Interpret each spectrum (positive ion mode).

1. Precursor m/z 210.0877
55.0184/3 (C3H3O+ (loss of C6H9N3O2));86.0966/9
95.0605/14 (C5H7N2+ (loss of C4H5NO3));110.0714/100 (C5H8N3+ (loss of C4H4O3))
111.0555/6;121.0397/3
122.0712/3;132.1021/6
136.0872/4;139.0504/2
146.0715/11;156.0770/10 (C6H10N3O2+ (loss of C3H2O))
164.0821/85 (C8H10N3O+ (loss of CH2O2));182.0927/10
192.0770/7 (C9H10N3O2+ (loss of H2O));210.0877/25 (C9H12N3O3+ precursor)
Interpretation: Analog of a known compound (CCC(=O)NC(Cc1c[nH]cn1)C(=O)O); mass difference -2.0157, -H2. That gives C9H11N3O3 ([M+H]+). Likely change: two fewer hydrogens (one more ring or double bond). The formula is firmer than the structure. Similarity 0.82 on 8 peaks. Eluted at 0.7 min.

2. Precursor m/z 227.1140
95.0605/5 (C5H7N2+ (loss of C4H8N2O3));110.0714/100 (C5H8N3+ histidine immonium)
114.0664/2;122.0714/15 (C6H8N3+ (loss of C3H7NO3))
138.0663/2 (C6H8N3O+ (loss of C3H7NO2));152.0821/8 (C7H10N3O+ (loss of C2H5NO2))
156.0770/65 (C6H10N3O2+ (loss of C3H5NO));164.0821/20 (C8H10N3O+ (loss of CH5NO2))
180.0770/9 (C8H10N3O2+ (loss of CH5NO));181.1086/17 (C8H13N4O+ (loss of CH2O2))
192.0769/5 (C9H10N3O2+ (loss of H2O + NH3));198.0876/3 (C8H12N3O3+ (loss of CH3N))
209.1036/4 (C9H13N4O2+ (loss of H2O));210.0876/42 (C9H12N3O3+ (loss of NH3))
227.1142/17 (C9H15N4O3+ precursor)
Interpretation: Putatively Carnosine (C9H14N4O3, [M+H]+): NCCC(O)=NC(Cc1cnc[nH]1)C(=O)O. Class: Organic acids and derivatives > Peptidomimetics. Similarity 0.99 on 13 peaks. Eluted at 0.7 min.

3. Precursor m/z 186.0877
69.0451/1 (C3H5N2+ (loss of C4H7NO3));72.0448/3 (C3H6NO+ (loss of C4H6N2O2))
84.0811/1 (C5H10N+ (loss of C2H2N2O3));87.0555/7 (C3H7N2O+ (loss of C4H5NO2))
90.0550/1 (C3H8NO2+ (loss of C4H4N2O));110.0715/1 (C5H8N3+ (loss of C2H4O3))
112.0871/1 (C5H10N3+ (loss of C2H2O3));114.0664/1 (C4H8N3O+ (loss of C3H4O2))
115.0504/6 (C4H7N2O2+ (loss of C3H5NO));120.0607/1
126.0915/2;140.0820/12 (C6H10N3O+ (loss of CH2O2))
156.0771/1 (C6H10N3O2+ (loss of CH2O));158.0927/8 (C6H12N3O2+ (loss of CO))
168.0772/4 (C7H10N3O2+ (loss of H2O));168.1018/3
186.0876/100 (C7H12N3O3+ precursor)
Interpretation: Composition C7H12N3O3+; not identified further. (p = 0.98). Eluted at 0.7 min.

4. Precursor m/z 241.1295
58.0657/2 (C3H8N+ (loss of C7H9N3O3));59.0609/1 (C2H7N2+ (loss of C8H10N2O3))
84.0809/2;95.0605/4 (C5H7N2+ (*Cc1cncn1C))
96.0683/5;97.0762/3 (C5H9N2+ (*Cc1cncn1C))
109.0762/47 (C6H9N2+ (loss of C4H8N2O3));110.0714/5 (C5H8N3+ histidine immonium)
124.0871/10 (C6H10N3+ (loss of C4H7NO3));126.1027/20 (C6H12N3+ (loss of C4H5NO3))
128.1070/2;136.0871/1 (C7H10N3+ (loss of C3H7NO3))
142.9484/1;150.1029/5 (C8H12N3+ (loss of C2H5NO3))
153.0661/11 (C7H9N2O2+ (*C(Cc1cncn1C)C(=O)O));156.0772/5
168.1134/7 (C8H14N3O+ (loss of C2H3NO2));170.0926/39 (C7H12N3O2+ (*NC(Cc1cncn1C)C(=O)O))
178.0970/1;179.1293/3 (C9H15N4+ (loss of CH2O3))
180.1133/6 (C9H14N3O+ (loss of CH3NO2));194.0929/2 (C9H12N3O2+ (loss of CH5NO))
196.0972/2;197.1399/8 (C9H17N4O+ (loss of CO2))
212.1032/4 (C9H14N3O3+ (loss of CH3N));223.1198/1 (C10H15N4O2+ (loss of H2O))
224.1033/13 (C10H14N3O3+ (loss of NH3));241.1296/100 (C10H17N4O3+ precursor)
Interpretation: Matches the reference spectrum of Anserine. Formula C10H16N4O3, ion [M+H]+, structure c1ncn(C)c1CC(NC(=O)CCN)C(=O)O. Isomers are not excluded. Compound class: Organic acids and derivatives / Peptidomimetics. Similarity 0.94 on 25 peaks. Eluted at 0.7 min.

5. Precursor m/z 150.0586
56.0501/85 (C3H6N+ (loss of C2H6O2S));61.0112/29 (C2H5S+ (loss of C3H7NO2))
74.0240/4 (C2H4NO2+ (loss of C3H8S));74.0604/7 (C3H8NO+ (loss of C2H4OS))
84.0446/3 (C4H6NO+ (loss of CH6OS));87.0265/9 (C4H7S+ (loss of CH5NO2))
102.0551/27 (C4H8NO2+ (loss of CH4S));104.0530/100 (C4H10NS+ (loss of CH2O2))
133.0319/75 (C5H9O2S+ (loss of NH3));150.0584/15 (C5H12NO2S+ precursor)
Interpretation: Neutral formula C5H11NO2S ([M+H]+); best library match Methionine, SMILES CSCCC(N)C(=O)O. Stereochemistry is not determined. Belongs to Carboxylic acids and derivatives. Eluted at 0.7 min.

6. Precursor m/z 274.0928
60.0450/14 (C2H6NO+);84.0446/25 (C4H6NO+ (loss of C7H10O6))
97.0285/37 (C5H5O2+ (loss of C6H11NO5));99.0555/9
121.0285/100 (C7H5O2+ (loss of C4H11NO5));122.0603/7 (C7H8NO+ (loss of C4H8O6))
130.0501/54 (C5H8NO3+ (loss of C6H8O4));137.0460/14
138.0491/11;142.0502/10 (C6H8NO3+ (loss of C5H8O4))
145.0609/13;150.0551/14 (C8H8NO2+ (loss of C3H8O5))
151.0391/18 (C8H7O3+ (loss of C3H9NO4));154.0504/10 (C7H8NO3+ (loss of C4H8O4))
166.0503/10 (C8H8NO3+ (loss of C3H8O4));167.0341/39 (C8H7O4+ (loss of C3H9NO3))
179.0342/22 (C9H7O4+ (loss of C2H9NO3));187.9172/10
192.0657/12 (C10H10NO3+ (loss of CH6O4));196.0607/12 (C9H10NO4+ (loss of C2H6O3))
197.0445/31 (C9H9O5+ (loss of C2H7NO2));199.0717/8
213.9316/16;215.0558/7 (C9H11O6+ (loss of C2H5NO))
226.0705/9 (C10H12NO5+ (loss of CH4O2));238.0710/31 (C11H12NO5+ (loss of 2 H2O))
256.0828/14 (C11H14NO6+ (loss of H2O));274.0921/28 (C11H16NO7+ precursor)
Interpretation: Composition C11H16NO7+; not identified further. (p = 1.00). Eluted at 0.8 min.

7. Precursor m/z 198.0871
95.0605/4 (C5H7N2+ (loss of C3H5NO3));110.0714/100 (C5H8N3+ histidine immonium)
152.0820/46 (C7H10N3O+ (loss of CH2O2));156.0770/47 (C6H10N3O2+ (loss of C2H2O))
180.0768/10 (C8H10N3O2+ (loss of H2O));198.0875/27 (C8H12N3O3+ precursor)
Interpretation: Neutral formula C8H11N3O3 ([M+H]+); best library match N-Acetylhistidine, SMILES CC(=O)NC(Cc1cnc[nH]1)C(=O)O. Regioisomers cannot be ruled out by MS2. (Carboxylic acids and derivatives). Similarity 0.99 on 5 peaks. Eluted at 0.8 min.

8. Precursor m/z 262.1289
60.0813/21 (C3H10N+);85.0286/100 (C4H5O2+ (loss of C7H15NO4))
101.0234/6 (C4H5O3+ (loss of C7H15NO3));103.0391/8 (C4H7O3+ (loss of C7H13NO3))
144.1021/5 (C7H14NO2+ (loss of C4H6O4));145.0498/2
185.0447/2 (C8H9O5+ (loss of C3H11NO));203.0552/8 (C8H11O6+ (loss of C3H9N))
262.1288/89 (C11H20NO6+ precursor)
Interpretation: Lipid CAR 4:1;O2 (C11H19NO6, [M+H]+), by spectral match. The places of the oxygens and of any double bond are not determined. Belongs to acylcarnitine. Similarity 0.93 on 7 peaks. Eluted at 0.8 min.

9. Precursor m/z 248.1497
60.0813/13 (C3H10N+ (loss of C8H12O5));85.0286/100 (C4H5O2+ (loss of C7H17NO3))
87.0443/5;103.0391/16 (C4H7O3+ (loss of C7H15NO2))
144.1021/4 (C7H14NO2+ (loss of C4H8O3));145.0499/4
150.0552/7;189.0760/18 (C8H13O5+ (loss of C3H9N))
248.1497/98 (C11H22NO5+ precursor)
Interpretation: C11H21NO5, seen as [M+H]+: CAR 4:0;O. Belongs to acylcarnitine. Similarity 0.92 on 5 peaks. Eluted at 0.8 min.

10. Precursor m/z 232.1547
60.0813/12 (C3H10N+ (loss of C8H12O4));85.0286/100 (C4H5O2+ (loss of C7H17NO2))
144.1021/2 (C7H14NO2+ (loss of C4H8O2));173.0811/17 (C8H13O4+ (loss of C3H9N))
232.1547/46 (C11H22NO4+ precursor)
Interpretation: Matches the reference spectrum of CAR 4:0: C11H22NO4, ion [M]+. The spectrum gives chain length, not branching or attachment site. Class: acylcarnitine. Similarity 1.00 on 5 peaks. Eluted at 0.9 min.

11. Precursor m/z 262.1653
59.0497/2;60.0813/15 (C3H10N+)
85.0286/100 (C4H5O2+ (loss of C8H19NO3));101.0599/4
103.0391/5 (C4H7O3+ (loss of C8H17NO2));144.1021/4 (C7H14NO2+ (loss of C5H10O3))
145.0497/16 (C6H9O4+ (loss of C6H15NO));185.0811/3
203.0917/4 (C9H15O5+ (loss of C3H9N));262.1657/77 (C12H24NO5+ precursor)
Interpretation: Fragments are those of a acylcarnitine. Mass fits CAR 5:0;O, C12H23NO5, as [M+H]+. The places of the oxygens and of any double bond are not determined. Eluted at 0.9 min.

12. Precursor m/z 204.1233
60.0813/18 (C3H10N+ (loss of C6H8O4));85.0286/100 (C4H5O2+ (loss of C5H13NO2))
144.1020/3;145.0497/16 (C6H9O4+ (loss of C3H9N))
204.1233/48 (C9H18NO4+ precursor)
Interpretation: Composition C9H18NO4+; not identified further. Likely class: Carboxylic acids and derivatives. (p = 1.00). Eluted at 0.9 min.

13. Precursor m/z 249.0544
72.0811/10 (C4H10N+ (loss of C4H3NO5S));76.0396/3
85.0286/3;88.0395/6 (C3H6NO2+ (loss of C5H7NO3S))
100.0216/19 (C4H6NS+ (loss of C4H7NO5));104.0528/2
116.0166/11 (C4H6NOS+ (loss of C4H7NO4));118.0864/50 (C5H12NO2+ (loss of C3HNO3S))
132.0770/3;144.0116/7 (C5H6NO2S+ (loss of C3H7NO3))
146.0272/20 (C5H8NO2S+ (loss of C3H5NO3));150.0585/3
157.0433/6 (C6H9N2OS+ (loss of C2H4O4));162.0222/13 (C5H8NO3S+ (loss of C3H5NO2))
203.0487/100 (C7H11N2O3S+ (loss of CH2O2));249.0543/13 (C8H13N2O5S+ precursor)
Interpretation: C8H13N2O5S+; most likely C8H12N2O5S as [M+H]+. No structure assigned. Likely class: Carboxylic acids and derivatives. (p = 0.94). Eluted at 0.9 min.
Possible structures for C8H12N2O5S [M+H]+ (probability): CC1(C(=O)O)NC(C(=O)NCC(=O)O)CS1 (in silico), p=0.11 | O=C(O)CNC(=O)C1CSCC(C(=O)O)N1 (in silico), p=0.08 | none of these, p=0.81

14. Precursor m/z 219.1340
58.0657/2;60.0449/100 (C2H6NO+ (loss of C7H13NO3))
84.0446/3;85.0287/6
86.0320/4;86.0967/55 (C5H12N+ (loss of C4H7NO4))
87.0555/6 (C3H7N2O+ (loss of C6H12O3));99.0264/5
112.0396/3;116.0531/13
116.0706/5;128.1071/3 (C7H14NO+ (loss of C2H5NO3))
130.0501/2;132.1021/92 (C6H14NO2+ (loss of C3H5NO2))
173.1287/57 (C8H17N2O2+ (loss of CH2O2));201.1236/9 (C9H17N2O3+ (loss of H2O))
202.0538/6;219.1339/23 (C9H19N2O4+ precursor)
Interpretation: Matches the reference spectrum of Serylleucine. Formula C9H18N2O4, ion [M+H]+, structure CC(C)CC(NC(=O)C(N)CO)C(=O)O. A positional isomer or stereoisomer could give the same spectrum. Belongs to Organic acids and derivatives > Carboxylic acids and derivatives. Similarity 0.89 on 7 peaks. Eluted at 1.0 min.

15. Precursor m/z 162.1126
60.0813/18 (C3H10N+ (loss of C4H6O3));85.0286/4 (C4H5O2+ (loss of C3H11NO))
102.0914/5 (C5H12NO+ (loss of C2H4O2));103.0390/22 (C4H7O3+ (loss of C3H9N))
162.1126/100 (C7H16NO3+ precursor)
Interpretation: Composition C7H16NO3+; not identified further. (p = 1.00). Eluted at 1.0 min.

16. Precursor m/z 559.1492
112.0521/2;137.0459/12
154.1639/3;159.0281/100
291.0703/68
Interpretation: Not annotated. Eluted at 1.1 min.

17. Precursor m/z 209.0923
74.0240/12 (C2H4NO2+ (loss of C8H9NO));88.0396/2 (C3H6NO2+ (loss of C7H7NO))
94.0653/100 (C6H8N+ (*c1ccccc1N));99.0078/12 (C4H3O3+ (loss of C6H10N2))
104.0497/4 (C7H6N+ (loss of C3H7NO3));118.0654/12 (C8H8N+ (loss of C2H5NO3))
120.0446/21 (C7H6NO+ (*C(=O)c1ccccc1N));120.0813/3
122.0717/2;132.0451/4 (C8H6NO+ (loss of C2H7NO2))
136.0760/45 (C8H10NO+ (*CC(=O)c1ccccc1N));137.0465/2
146.0602/63 (C9H8NO+ (loss of CH5NO2));150.0552/31 (C8H8NO2+ (loss of C2H5NO))
163.0868/10 (C9H11N2O+ (loss of CH2O2));164.0708/9 (C9H10NO2+ (loss of CH3NO))
174.0552/34 (C10H8NO2+ (loss of H2O + NH3));192.0657/66 (C10H10NO3+ (loss of NH3))
209.0925/5 (C10H13N2O3+ precursor)
Interpretation: Kynurenine, C10H12N2O3, [M+H]+, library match (level 2). SMILES Nc1ccccc1C(=O)CC(N)C(=O)O. Belongs to Organic oxygen compounds > Organooxygen compounds. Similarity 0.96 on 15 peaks. Eluted at 1.1 min.

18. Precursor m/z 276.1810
60.0814/14 (C3H10N+);69.0703/6 (C5H9+)
73.0654/2;84.0447/2
85.0286/100 (C4H5O2+ (loss of C9H21NO3));86.0967/2
97.0651/4;103.0392/7 (C4H7O3+ (loss of C9H19NO2))
115.0755/7 (C6H11O2+ (loss of C7H15NO3));130.0501/2
132.1020/2;144.1022/3
145.0499/12 (C6H9O4+ (loss of C7H17NO));147.0766/2
193.9300/3;199.0967/3
217.1072/9 (C10H17O5+ (loss of C3H9N));276.1810/88 (C13H26NO5+ precursor)
Interpretation: Lipid: CAR 6:0;O (C13H25NO5, [M+H]+). Eluted at 1.1 min.

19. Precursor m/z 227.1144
95.0605/5 (C5H7N2+ (loss of C4H8N2O3));110.0715/100 (C5H8N3+ histidine immonium)
113.9639/3;116.0707/2
122.0714/14 (C6H8N3+ (loss of C3H7NO3));138.0664/2 (C6H8N3O+ (loss of C3H7NO2))
152.0821/7 (C7H10N3O+ (loss of C2H5NO2));156.0771/65 (C6H10N3O2+ (loss of C3H5NO))
164.0822/20 (C8H10N3O+ (loss of CH5NO2));180.0770/10 (C8H10N3O2+ (loss of CH5NO))
181.1088/16 (C8H13N4O+ (loss of CH2O2));192.0770/5 (C9H10N3O2+ (loss of H2O + NH3))
198.0876/3 (C8H12N3O3+ (loss of CH3N));209.1046/5 (C9H13N4O2+ (loss of H2O))
210.0877/45 (C9H12N3O3+ (loss of NH3));227.1146/21 (C9H15N4O3+ precursor)
Interpretation: Putatively Carnosine (C9H14N4O3, [M+H]+): NCCC(O)=NC(Cc1cnc[nH]1)C(=O)O Stereochemistry is not determined. (Peptidomimetics). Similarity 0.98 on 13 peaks. Eluted at 1.1 min.

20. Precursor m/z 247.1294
69.0703/7 (C5H9+ (loss of C5H10N2O5));70.0291/5 (C3H4NO+ (loss of C7H15NO4))
85.0286/15;85.0396/3 (C3H5N2O+ (loss of C7H14O4))
86.0319/8;86.0966/99 (C5H12N+ (loss of C5H7NO5))
88.0395/62 (C3H6NO2+ (loss of C7H13NO3));98.0239/3 (C4H4NO2+ (loss of C6H15NO3))
104.0530/4;110.0237/10 (C5H4NO2+ (loss of C5H15NO3))
113.1075/4 (C6H13N2+ (loss of C4H6O5));116.0706/6 (C5H10NO2+ (loss of C5H9NO3))
124.0394/3 (C6H6NO2+ (loss of C4H13NO3));132.1021/100 (C6H14NO2+ (loss of C4H5NO3))
138.0916/4;141.1024/32 (C7H13N2O+ (loss of C3H6O4))
155.1180/4 (C8H15N2O+ (loss of C2H4O4));156.1021/6 (C8H14NO2+ (loss of C2H5NO3))
166.0865/36 (C9H12NO2+ (loss of CH7NO3));169.0981/3 (C8H13N2O2+ (loss of C2H6O3))
183.1129/16 (C9H15N2O2+ (loss of CH2O2 + H2O));184.0974/7 (C9H14NO3+ (loss of CH5NO2))
187.1082/23 (C8H15N2O3+ (loss of C2H4O2));188.1005/3
201.1235/81 (C9H17N2O3+ (loss of CH2O2));212.0920/33 (C10H14NO4+ (loss of H2O + NH3))
229.1185/14 (C10H17N2O4+ (loss of H2O));247.1301/22 (C10H19N2O5+ precursor)
Interpretation: Putatively aspartylleucine (C10H18N2O5, [M+H]+): C(N)(CC(=O)O)C(=O)NC(CC(C)C)C(=O)O No standard was run, so an isomer is possible. Class: Organic acids and derivatives > Carboxylic acids and derivatives. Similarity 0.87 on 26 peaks. Eluted at 1.1 min.

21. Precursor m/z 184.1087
60.0814/2;72.0813/2
86.0966/10 (C5H12N+ (loss of C3H2N2O2));113.9639/7
114.9662/5;124.0760/2
124.9998/5;125.0947/5
138.0550/2;138.1027/70 (C7H12N3+ (loss of CH2O2))
142.9616/2;161.0023/2
166.0499/2;184.1084/100 (C8H14N3O2+ precursor)
Interpretation: C8H14N3O2+; most likely C8H13N3O2 as [M+H]+. No structure assigned. Likely class: Carboxylic acids and derivatives. (p = 0.95). Eluted at 1.2 min.
Possible structures for C8H13N3O2 [M+H]+ (probability): 2-[2-(1H-imidazol-5-yl)ethyl-methylamino]acetic acid, CN(CCc1cnc[nH]1)CC(=O)O, p=0.44 | 2-[(1,3,5-trimethylpyrazol-4-yl)amino]acetic acid, Cc1nn(C)c(C)c1NCC(=O)O, p=0.04 | none of these, p=0.52

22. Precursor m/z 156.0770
83.0606/3;86.0966/28
95.0605/6 (C5H7N2+ (loss of CH3NO2));110.0714/100 (C5H8N3+ (loss of CH2O2))
128.1184/6;156.0770/23 (C6H10N3O2+ precursor)
Interpretation: Composition C6H10N3O2+; not identified further. Likely class: Carboxylic acids and derivatives. May be an in-source fragment. (p = 1.00). Eluted at 1.2 min.

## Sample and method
Instrument: Q Exactive
Extract: methanol-water 1:1
Method: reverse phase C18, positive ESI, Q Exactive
Material: Beef
Data set: Burger ingredients common human diet
Repository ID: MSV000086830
